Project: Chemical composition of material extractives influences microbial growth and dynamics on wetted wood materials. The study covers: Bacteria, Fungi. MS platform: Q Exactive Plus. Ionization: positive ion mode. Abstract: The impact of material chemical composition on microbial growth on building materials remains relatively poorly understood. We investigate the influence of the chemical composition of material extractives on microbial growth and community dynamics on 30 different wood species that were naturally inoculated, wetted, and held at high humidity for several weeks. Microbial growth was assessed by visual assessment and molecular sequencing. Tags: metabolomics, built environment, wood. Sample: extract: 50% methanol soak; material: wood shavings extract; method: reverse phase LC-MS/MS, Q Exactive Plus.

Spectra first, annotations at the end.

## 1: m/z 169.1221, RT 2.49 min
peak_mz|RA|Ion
151.111|24|C10H15O+ (loss of H2O)
151.075|15|
151.039|16|
133.101|29|C10H13+ (loss of 2 H2O)
128.950|46|
123.117|73|C9H15+ (loss of CH2O2)
123.080|35|C8H11O+ (loss of C2H6O)
111.080|16|C7H11O+ (loss of C3H6O)
109.101|36|C8H13+ (loss of C2H4O2)
109.065|22|C7H9O+ (loss of C3H8O)
107.085|100|C8H11+ (loss of C2H6O2)
107.049|14|C7H7O+ (loss of C3H10O)
105.070|27|C8H9+ (loss of C2H8O2)
96.961|15|
95.085|27|C7H11+ (loss of C3H6O2)
93.070|54|C7H9+ (loss of C3H8O2)
81.070|33|C6H9+ (loss of C4H8O2)
79.054|17|C6H7+ (loss of C4H10O2)
## 2: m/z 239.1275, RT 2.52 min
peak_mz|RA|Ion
221.083|6|
197.926|4|
193.929|4|
164.078|5|
163.075|86|C10H11O2+ (loss of C3H8O2)
162.970|7|
149.023|6|
133.086|4|C6H13O3+
119.085|4|
106.037|5|
105.033|100|C7H5O+
101.059|4|
93.069|4|C7H9+
91.054|13|C7H7+
89.060|14|C4H9O2+
87.044|3|
73.028|6|C3H5O2+
59.049|31|C3H7O+
## 3: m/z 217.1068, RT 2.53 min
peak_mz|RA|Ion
217.107|60|C10H17O5+ (precursor)
199.152|7|
199.096|9|C10H15O4+ (loss of H2O)
198.149|29|
173.081|78|C8H13O4+ (loss of C2H4O)
155.070|100|C8H11O3+ (loss of C2H6O2)
141.054|8|C7H9O3+ (loss of C3H8O2)
139.039|8|C7H7O3+ (loss of C3H10O2)
137.059|9|C8H9O2+ (loss of C2H8O3)
135.080|7|C9H11O+ (loss of CH6O4)
123.044|8|C7H7O2+ (loss of C3H10O3)
111.117|13|C8H15+
111.044|47|C6H7O2+
101.060|11|C5H9O2+
87.044|8|C4H7O2+
86.060|9|
83.049|23|C5H7O+
69.070|23|C5H9+
## 4: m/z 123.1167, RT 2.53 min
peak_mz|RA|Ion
123.117|56|C9H15+ (precursor)
112.039|7|
105.033|9|
96.044|7|
95.085|39|C7H11+ (loss of C2H4)
95.049|36|
93.070|3|
86.025|2|
82.073|4|
81.070|100|C6H9+ (loss of C3H6)
79.054|39|C6H7+ (loss of C3H8)
79.018|19|
77.038|7|
77.020|3|
70.013|64|
67.054|37|C5H7+ (loss of C4H8)
61.007|46|
56.965|28|
## 5: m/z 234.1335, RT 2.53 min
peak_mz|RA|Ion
218.110|9|
217.107|100|C10H17O5+ (loss of NH3)
207.031|10|
199.096|19|C10H15O4+ (loss of H2O + NH3)
193.930|10|
189.021|20|
181.086|21|C10H13O3+ (loss of 2 H2O + NH3)
173.081|62|C8H13O4+ (loss of C2H7NO)
163.005|8|
155.070|43|C8H11O3+ (loss of C2H9NO2)
153.091|12|C9H13O2+ (loss of CH7NO3)
139.075|10|C8H11O2+ (loss of C2H9NO3)
135.080|13|C9H11O+ (loss of CH9NO4)
111.044|24|C6H7O2+
100.112|9|
93.070|8|C7H9+
86.096|12|
83.049|8|C5H7O+
## 6: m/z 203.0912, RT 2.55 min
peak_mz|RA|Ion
169.085|4|
167.070|27|C9H11O3+ (loss of 2 H2O)
151.075|5|
149.060|6|C9H9O2+ (loss of 3 H2O)
140.079|8|
139.075|100|C8H11O2+ (loss of CH2O2 + H2O)
125.060|8|C7H9O2+ (loss of C2H6O3)
123.080|4|C8H11O+ (loss of CH4O4)
121.065|12|C8H9O+ (loss of CH6O4)
111.080|35|C7H11O+ (loss of C2H4O4)
107.085|4|
107.049|3|
105.070|4|C8H9+ (loss of CH6O5)
97.065|10|C6H9O+
95.085|3|
93.070|22|C7H9+
83.085|6|C6H11+
79.054|3|
## 7: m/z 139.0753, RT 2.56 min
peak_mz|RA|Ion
139.075|54|C8H11O2+ (precursor)
121.101|26|
111.080|65|C7H11O+ (loss of CO)
111.044|75|C6H7O2+ (loss of C2H4)
98.984|20|
98.961|36|
97.065|33|C6H9O+ (loss of C2H2O)
95.049|30|C6H7O+ (loss of C2H4O)
93.070|100|C7H9+ (loss of CH2O2)
93.033|34|C6H5O+ (loss of C2H6O)
84.960|23|
83.085|50|C6H11+ (loss of C2O2)
83.049|53|C5H7O+ (loss of C3H4O)
67.054|20|C5H7+ (loss of C3H4O2)
65.039|20|C5H5+ (loss of C3H6O2)
56.965|36|
55.055|24|C4H7+ (loss of C4H4O2)
55.018|47|C3H3O+ (loss of C5H8O)
## 8: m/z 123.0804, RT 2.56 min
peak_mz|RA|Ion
123.080|37|C8H11O+ (precursor)
112.039|6|
105.033|5|
96.052|3|
96.044|10|
95.085|48|C7H11+ (loss of CO)
95.049|48|C6H7O+ (loss of C2H4)
93.070|4|
86.026|3|
81.070|100|C6H9+ (loss of C2H2O)
79.054|35|C6H7+ (loss of C2H4O)
79.018|17|C5H3O+ (loss of C3H8)
77.038|8|C6H5+ (loss of C2H6O)
77.020|3|
70.013|60|
67.054|44|C5H7+ (loss of C3H4O)
61.007|42|
56.965|27|
## 9: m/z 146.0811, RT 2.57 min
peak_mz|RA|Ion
146.081|100|C6H12NO3+ (precursor)
128.951|10|
128.070|7|C6H10NO2+ (loss of H2O)
127.075|13|
111.044|4|C6H7O2+ (loss of H2O + NH3)
105.953|4|
101.079|4|
100.076|94|C5H10NO+ (loss of CH2O2)
99.080|8|
99.044|4|C5H7O2+ (loss of CH5NO)
96.961|6|
85.064|3|
85.028|8|C4H5O2+ (loss of C2H7NO)
83.049|4|
82.065|16|C5H8N+ (loss of CH2O2 + H2O)
81.070|10|
75.026|4|
69.033|4|C4H5O+ (loss of C2H7NO2)
## 10: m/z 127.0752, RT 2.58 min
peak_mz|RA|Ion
127.075|30|C7H11O2+ (precursor)
109.101|31|
109.065|46|C7H9O+ (loss of H2O)
109.028|14|
99.080|21|C6H11O+ (loss of CO)
85.065|30|C5H9O+ (loss of C2H2O)
85.028|33|C4H5O2+ (loss of C3H6)
83.085|8|C6H11+ (loss of CO2)
83.049|7|C5H7O+ (loss of C2H4O)
82.073|7|
81.070|100|C6H9+ (loss of CH2O2)
81.033|23|C5H5O+ (loss of C2H6O)
79.054|22|C6H7+ (loss of CH4O2)
71.049|12|C4H7O+ (loss of C3H4O)
69.070|7|C5H9+ (loss of C2H2O2)
69.033|7|C4H5O+ (loss of C3H6O)
67.054|15|C5H7+ (loss of C2H4O2)
57.034|8|C3H5O+ (loss of C4H6O)
## 11: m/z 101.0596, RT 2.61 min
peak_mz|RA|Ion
101.060|51|C5H9O2+ (precursor)
89.002|3|
85.028|16|C4H5O2+ (loss of CH4)
83.085|16|
83.049|55|C5H7O+ (loss of H2O)
79.018|7|
74.096|15|
74.060|3|
70.013|17|
61.007|14|
60.044|3|
59.060|7|
59.049|41|C3H7O+ (loss of C2H2O)
58.065|3|
56.965|40|
56.058|3|
55.054|100|C4H7+ (loss of CH2O2)
53.039|6|C4H5+ (loss of CH4O2)
## 12: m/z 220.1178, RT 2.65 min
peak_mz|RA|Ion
185.081|11|C9H13O4+ (loss of H2O + NH3)
168.073|3|
167.070|40|C9H11O3+ (loss of 2 H2O + NH3)
149.059|4|C9H9O2+ (loss of H9NO3)
140.078|5|
139.075|100|C8H11O2+ (loss of CH7NO3)
121.065|6|C8H9O+ (loss of CH9NO4)
111.080|26|C7H11O+
97.065|2|
93.070|12|C7H9+
83.085|5|C6H11+
## 13: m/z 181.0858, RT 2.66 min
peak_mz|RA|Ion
181.085|5|C10H13O3+ (precursor)
163.940|5|
151.075|24|C9H11O2+ (loss of CH2O)
145.930|7|
140.962|6|
139.963|7|
138.063|5|
137.060|100|C8H9O2+ (loss of C2H4O)
135.080|9|C9H11O+ (loss of CH2O2)
131.049|8|C9H7O+ (loss of CH6O2)
119.049|22|C8H7O+ (loss of C2H6O2)
112.966|5|
111.968|18|
105.033|6|C7H5O+ (loss of C3H8O2)
96.972|6|
95.973|6|
93.070|4|
91.054|10|C7H7+ (loss of C3H6O3)
## 14: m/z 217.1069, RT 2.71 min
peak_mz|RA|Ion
217.106|46|C10H17O5+ (precursor)
199.097|6|C10H15O4+ (loss of H2O)
198.149|9|
183.065|23|C9H11O4+ (loss of CH6O)
173.081|62|C8H13O4+ (loss of C2H4O)
155.070|100|C8H11O3+ (loss of C2H6O2)
137.059|8|C8H9O2+ (loss of C2H8O3)
135.080|5|C9H11O+ (loss of CH6O4)
129.069|5|
111.117|8|C8H15+
111.044|40|C6H7O2+
101.060|11|C5H9O2+
101.023|5|C4H5O3+
99.044|44|C5H7O2+
89.059|6|C4H9O2+
85.028|25|C4H5O2+
83.049|29|C5H7O+
69.070|16|C5H9+
## 15: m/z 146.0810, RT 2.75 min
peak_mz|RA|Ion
146.081|100|C6H12NO3+ (precursor)
128.951|14|
128.070|5|C6H10NO2+ (loss of H2O)
127.075|7|
124.015|4|
122.019|3|
105.953|5|
104.008|5|
103.955|4|
101.079|4|
101.059|4|
100.076|98|C5H10NO+ (loss of CH2O2)
99.044|6|C5H7O2+ (loss of CH5NO)
96.961|7|
85.028|5|C4H5O2+ (loss of C2H7NO)
82.065|14|C5H8N+ (loss of CH2O2 + H2O)
81.070|5|
59.049|3|
## 16: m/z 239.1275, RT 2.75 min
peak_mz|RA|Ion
221.083|4|
198.023|4|
195.123|6|
164.080|6|
163.075|82|C10H11O2+ (loss of C3H8O2)
162.970|4|
149.059|4|
149.023|4|
147.044|4|
133.086|5|C6H13O3+
105.033|100|C7H5O+
103.075|4|C5H11O2+
95.085|4|C7H11+
91.054|5|C7H7+
89.059|18|C4H9O2+
81.070|5|C6H9+
73.028|6|C3H5O2+
59.049|34|C3H7O+
## 17: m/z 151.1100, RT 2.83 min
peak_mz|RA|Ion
151.112|9|C10H15O+ (precursor)
135.101|43|
133.101|7|C10H13+ (loss of H2O)
123.117|7|C9H15+ (loss of CO)
123.080|4|
117.091|20|
109.101|11|C8H13+ (loss of C2H2O)
109.065|7|C7H9O+ (loss of C3H6)
107.085|16|C8H11+ (loss of C2H4O)
105.070|7|C8H9+ (loss of C2H6O)
95.085|5|C7H11+ (loss of C3H4O)
93.070|11|C7H9+ (loss of C3H6O)
91.054|5|C7H7+ (loss of C3H8O)
89.060|59|
81.070|9|C6H9+ (loss of C4H6O)
73.065|100|C4H9O+ (loss of C6H6)
67.054|4|
59.049|6|C3H7O+ (loss of C7H8)
## 18: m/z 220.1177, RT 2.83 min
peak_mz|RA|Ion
185.081|13|C9H13O4+ (loss of H2O + NH3)
167.106|3|
167.070|38|C9H11O3+ (loss of 2 H2O + NH3)
149.059|4|
141.055|3|
140.079|5|
139.111|3|
139.075|100|C8H11O2+ (loss of CH7NO3)
125.059|2|
121.101|3|
121.065|7|C8H9O+ (loss of CH9NO4)
111.080|28|C7H11O+
111.044|3|
109.065|3|
97.065|2|
93.070|14|C7H9+
89.060|3|
83.085|6|C6H11+
## 19: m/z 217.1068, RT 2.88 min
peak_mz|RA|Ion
217.106|59|C10H17O5+ (precursor)
199.096|10|C10H15O4+ (loss of H2O)
183.101|8|
183.065|6|C9H11O4+ (loss of CH6O)
176.984|5|
173.081|80|C8H13O4+ (loss of C2H4O)
165.091|6|
155.070|100|C8H11O3+ (loss of C2H6O2)
137.096|6|C9H13O+ (loss of CH4O4)
111.117|12|C8H15+
111.044|50|C6H7O2+
101.060|11|C5H9O2+
99.044|8|C5H7O2+
93.070|7|C7H9+
89.059|7|C4H9O2+
83.049|26|C5H7O+
69.070|21|C5H9+
55.055|6|C4H7+
## 20: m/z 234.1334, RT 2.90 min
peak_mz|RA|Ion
218.110|9|
217.195|8|
217.107|100|C10H17O5+ (loss of NH3)
207.030|13|
199.096|11|C10H15O4+ (loss of H2O + NH3)
193.930|8|
189.020|30|
181.086|6|C10H13O3+ (loss of 2 H2O + NH3)
173.081|58|C8H13O4+ (loss of C2H7NO)
171.032|6|
163.005|10|
155.070|42|C8H11O3+ (loss of C2H9NO2)
144.994|8|
116.963|6|
111.044|25|C6H7O2+
100.112|12|
83.049|9|C5H7O+
75.026|6|

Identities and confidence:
1 (169.1221): C10H17O2+; most likely C10H16O2 as [M+H]+. No structure assigned.
2 (239.1275): C13H19O4+; most likely C13H18O4 as [M+H]+. No structure assigned.
Candidates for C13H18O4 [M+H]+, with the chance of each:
  2-[2-(2-methoxyethoxy)ethoxy]-1-phenylethanone, COCCOCCOCC(=O)c1ccccc1, p=0.14
  1-(2-hydroxypropoxy)propan-2-yl benzoate, CC(O)COCC(C)OC(=O)c1ccccc1, p=0.09
  none of these, p=0.77
3 (217.1068): The ion is C10H17O5+.
4 (123.1167): The ion is C9H15+. Possibly formed in the source.
5 (234.1335): The ion is C10H20NO5+. Class: Carboxylic acids and derivatives.
6 (203.0912): The ion is C9H15O5+.
7 (139.0753): The ion is C8H11O2+.
8 (123.0804): C8H11O+; most likely C8H10O as [M+H]+. No structure assigned.
Candidates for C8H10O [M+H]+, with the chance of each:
  1-Phenylethanol, CC(O)c1ccccc1, p=0.09
  2-Methylbenzyl alcohol, Cc1ccccc1CO, p=0.05
  3-methylbenzyl alcohol, Cc1cccc(CO)c1, p=0.04
  none of these, p=0.82
9 (146.0811): C6H12NO3+; most likely C6H11NO3 as [M+H]+. No structure assigned. Class: Carboxylic acids and derivatives.
10 (127.0752): The ion is C7H11O2+.
11 (101.0596): The ion is C5H9O2+. Possibly formed in the source.
12 (220.1178): C9H18NO5+; most likely C9H14O5 as [M+NH4]+. No structure assigned.
Candidates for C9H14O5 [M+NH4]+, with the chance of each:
  4-oxononanedioic acid, O=C(O)CCCCC(=O)CCC(=O)O, p=0.05
  5-oxononanedioic acid, O=C(O)CCCC(=O)CCCC(=O)O, p=0.05
  none of these, p=0.90
13 (181.0858): The ion is C10H13O3+.
Candidates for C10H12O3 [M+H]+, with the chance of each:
  Coniferyl alcohol, COc1cc(C=CCO)ccc1O, p=0.12
  none of these, p=0.88
14 (217.1069): Tentative composition C10H17O5+.
15 (146.0810): C6H12NO3+; most likely C6H11NO3 as [M+H]+. No structure assigned. Class: Carboxylic acids and derivatives.
16 (239.1275): C13H19O4+; most likely C13H18O4 as [M+H]+. No structure assigned.
Candidates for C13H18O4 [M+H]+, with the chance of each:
  2-[2-(2-methoxyethoxy)ethoxy]-1-phenylethanone, COCCOCCOCC(=O)c1ccccc1, p=0.14
  1-(2-hydroxypropoxy)propan-2-yl benzoate, CC(O)COCC(C)OC(=O)c1ccccc1, p=0.09
  none of these, p=0.77
17 (151.1100): The ion is C10H15O+.
18 (220.1177): C9H18NO5+; most likely C9H14O5 as [M+NH4]+. No structure assigned.
Candidates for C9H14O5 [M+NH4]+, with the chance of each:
  4-oxononanedioic acid, O=C(O)CCCCC(=O)CCC(=O)O, p=0.05
  5-oxononanedioic acid, O=C(O)CCCC(=O)CCCC(=O)O, p=0.05
  none of these, p=0.90
19 (217.1068): The ion is C10H17O5+. May be an in-source fragment of 20.
20 (234.1334): The ion is C10H20NO5+.
